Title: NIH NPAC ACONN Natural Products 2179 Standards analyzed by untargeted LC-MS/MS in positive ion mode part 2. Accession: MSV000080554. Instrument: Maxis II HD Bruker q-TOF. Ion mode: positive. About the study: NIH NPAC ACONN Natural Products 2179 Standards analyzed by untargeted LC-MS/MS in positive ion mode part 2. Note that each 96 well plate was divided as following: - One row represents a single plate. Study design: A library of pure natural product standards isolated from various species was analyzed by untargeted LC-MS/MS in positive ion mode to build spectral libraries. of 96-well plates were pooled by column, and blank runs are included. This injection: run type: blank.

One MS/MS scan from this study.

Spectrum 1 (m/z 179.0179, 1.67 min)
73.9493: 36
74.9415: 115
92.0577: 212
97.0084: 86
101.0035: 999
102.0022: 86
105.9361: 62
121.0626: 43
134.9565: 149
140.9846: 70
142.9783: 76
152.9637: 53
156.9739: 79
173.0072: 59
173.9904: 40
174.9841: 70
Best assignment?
Ion formula C4H12NaO2S2+; adduct and structure open. This ion alone may not settle the call.
Peak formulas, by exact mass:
- 101.0035 C2H6NaOS+ loss of C2H6OS
- 134.9565 CH4NaO2S2+ loss of C3H8
